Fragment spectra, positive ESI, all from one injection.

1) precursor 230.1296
strong (>30%): 230.1294 [C13H16N3O+ precursor] 160.0875 [C9H10N3+ loss of C4H6O]
medium (5-30%): 212.1188 [C13H14N3+ loss of H2O] 161.0905 157.0501 143.0608 [C9H7N2+ loss of C4H9NO] 133.0501 71.0502 [C4H7O+ loss of C9H9N3]
weak (<5%): 213.1225 129.0188
Result: C13H16N3O+; most likely C13H15N3O as [M+H]+. No structure assigned. Retention time: 458 s.
Ranked candidates for C13H15N3O [M+H]+: CCCC(=O)NNc1ccc2ccccc2n1 (in silico) (0.09) | CC(C)C(=O)NNc1ccc2ccccc2n1 (in silico) (0.04) | none of these (0.87)

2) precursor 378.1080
strong (>30%): 378.1082 [C21H17FN3OS+ precursor]
medium (5-30%): 360.0974 [C21H15FN3S+ loss of H2O] 350.1134 [C20H17FN3S+ loss of CO] 263.0990 [C17H12FN2+ loss of C4H5NOS]
weak (<5%): 351.1167 316.1260 [C20H15FN3+ loss of CH2OS] 289.1145 [C19H14FN2+ loss of C2H3NOS] 264.1023 100.1129 88.0225 [C3H6NS+]
Result: Tentative composition C21H17FN3OS+. Retention time: 467 s.

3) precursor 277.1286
strong (>30%): 157.0502
medium (5-30%): 158.0533 133.0502 129.0189
weak (<5%): 219.0575 185.0450 157.0138 139.0030 115.0395 [C5H7O3+ loss of C7H14O4] 105.0191 [C3H5O4+ loss of C9H16O3]
Result: C12H20O7, seen as [M+H]+. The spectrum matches Triethyl citrate, CCOC(=O)CC(O)(CC(=O)OCC)C(=O)OCC (MSI level 2). (Carboxylic acids and derivatives). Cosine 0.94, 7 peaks. Retention time: 1 s.

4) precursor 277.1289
strong (>30%): 157.0501
medium (5-30%): 158.0533 133.0501 129.0189
weak (<5%): 185.0451 157.0138 139.0030 115.0396 [C5H7O3+ loss of C7H14O4] 105.0190 [C3H5O4+ loss of C9H16O3] 68.9980 [C3HO2+]
Result: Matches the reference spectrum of Triethyl citrate. Formula C12H20O7, ion [M+H]+, structure CCOC(=O)CC(O)(CC(=O)OCC)C(=O)OCC. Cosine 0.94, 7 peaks. Retention time: 45 s.

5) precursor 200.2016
strong (>30%): 200.2016 [C12H26NO+ precursor]
medium (5-30%): 144.1388 [C8H18NO+ loss of C4H8] 142.1596 [C9H20N+ loss of C3H6O] 130.1596 [C8H20N+ loss of C4H6O]
weak (<5%): 184.2063 131.1629 88.0766 [C4H10NO+ loss of C8H16] 74.0974 [C4H12N+ loss of C8H14O] 71.0502 [C4H7O+ loss of C8H19N] 70.0662 [C4H8N+ loss of C8H18O]
Result: C12H26NO+; most likely C12H25NO as [M+H]+. No structure assigned. Retention time: 617 s.
Ranked candidates for C12H25NO [M+H]+: N,N-dibutylbutanamide, CCCCN(CCCC)C(=O)CCC (0.17) | 4-(dibutylamino)butanal, CCCCN(CCCC)CCCC=O (0.07) | none of these (0.76)

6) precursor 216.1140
strong (>30%): 216.1138 [C12H14N3O+ precursor] 160.0874 [C9H10N3+ loss of C3H4O]
medium (5-30%): 198.1032 [C12H12N3+ loss of H2O] 161.0905 143.0608 [C9H7N2+ loss of C3H7NO]
weak (<5%): 199.1066 170.0716 145.0766 144.0687 57.0345
Result: C12H14N3O+; most likely C12H13N3O as [M+H]+. No structure assigned. Class: Quinolines and derivatives. Retention time: 427 s.
Ranked candidates for C12H13N3O [M+H]+: CCC(=O)NNc1ccc2ccccc2n1 (in silico) (0.19) | none of these (0.81)

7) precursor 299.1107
strong (>30%): 299.1108 [C12H20NaO7+ precursor]
medium (5-30%): 271.0795 [C10H16NaO7+ loss of C2H4] 211.0585 [C8H12NaO5+ loss of C4H8O2]
weak (<5%): 225.0742 [C9H14NaO5+ loss of C3H6O2] 179.0313
Result: Triethyl citrate, CCOC(=O)CC(O)(CC(=O)OCC)C(=O)OCC; C12H20O7, [M+Na]+. No standard was run. Class: Carboxylic acids and derivatives. Retention time: 24 s.
Ranked candidates for C12H20O7 [M+Na]+: Triethyl citrate, CCOC(=O)CC(O)(CC(=O)OCC)C(=O)OCC (0.93) | none of these (0.07)

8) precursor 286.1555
strong (>30%): 230.1294 [C13H16N3O+ loss of C3H4O] 216.1139 [C12H14N3O+ loss of C4H6O] 212.1189 [C13H14N3+ loss of C3H6O2] 198.1032 [C12H12N3+ loss of C4H8O2] 160.0874 [C9H10N3+ loss of C7H10O2] 143.0610 [C9H7N2+ loss of C7H13NO2]
medium (5-30%): 193.9526 191.9545 170.0717 [C10H8N3+ loss of C6H12O2] 144.0688 [C9H8N2+•]
Result: Formula only (level 4): C16H19N3O2, [M+H]+. Retention time: 532 s.

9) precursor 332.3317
strong (>30%): 332.3317 [C23H42N+ precursor] 91.0551 [C7H7+]
medium (5-30%): 241.2724 240.2690 [C16H34N+ loss of C7H8] 58.0662 [C3H8N+]
weak (<5%): 92.0585
Result: Benzyl-dimethyl-tetradecylammonium, CCCCCCCCCCCCCC[N+](C)(C)Cc1ccccc1 or a close isomer (C23H42N, [M]+). Class: Benzene and substituted derivatives. Retention time: 706 s.
Ranked candidates for C23H42N [M]+: Benzyl-dimethyl-tetradecylammonium, CCCCCCCCCCCCCC[N+](C)(C)Cc1ccccc1 (0.97) | none of these (0.03)

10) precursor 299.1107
strong (>30%): 299.1108 [C12H20NaO7+ precursor]
medium (5-30%): 271.0793 [C10H16NaO7+ loss of C2H4] 211.0584 [C8H12NaO5+ loss of C4H8O2]
weak (<5%): 272.0814 225.0738 [C9H14NaO5+ loss of C3H6O2]
Result: Triethyl citrate, CCOC(=O)CC(O)(CC(=O)OCC)C(=O)OCC; C12H20O7, [M+Na]+. No standard was run. Retention time: 56 s.
Ranked candidates for C12H20O7 [M+Na]+: Triethyl citrate, CCOC(=O)CC(O)(CC(=O)OCC)C(=O)OCC (0.93) | none of these (0.07)

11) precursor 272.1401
strong (>30%): 216.1138 [C12H14N3O+ loss of C3H4O] 202.0981 [C11H12N3O+ loss of C4H6O] 198.1032 [C12H12N3+ loss of C3H6O2] 184.0875 [C11H10N3+ loss of C4H8O2] 160.0873 [C9H10N3+ loss of C6H8O2] 143.0608 [C9H7N2+ loss of C6H11NO2]
medium (5-30%): 212.1189 [C13H14N3+ loss of C2H4O2] 186.0668 [C10H8N3O+ loss of C5H10O] 170.0717 [C10H8N3+ loss of C5H10O2] 71.0502 [C4H7O+]
Result: C15H18N3O2+; most likely C15H17N3O2 as [M+H]+. No structure assigned. Retention time: 507 s.

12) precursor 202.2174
strong (>30%): 202.2172 [C12H28NO+ precursor] 142.1597 [C9H20N+ loss of C3H8O]
medium (5-30%): 157.0499 133.0501 129.0188
weak (<5%): 184.2065 [C12H26N+ loss of H2O] 146.1544 143.1626 115.0395 105.0190
Result: C12H28NO+; most likely C12H27NO as [M+H]+. No structure assigned. Retention time: 490 s.
Ranked candidates for C12H27NO [M+H]+: 4-(dibutylamino)butan-2-ol, CCCCN(CCCC)CCC(C)O (in silico) (0.15) | 1-(dibutylamino)butan-2-ol, CCCCN(CCCC)CC(O)CC (0.05) | none of these (0.80)

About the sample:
Source: Homo sapiens
Instrument: Q Exactive
Material: cultured cells
Data set: Data for: Short-chain fatty acids activate acetyltransferase p300/CBP
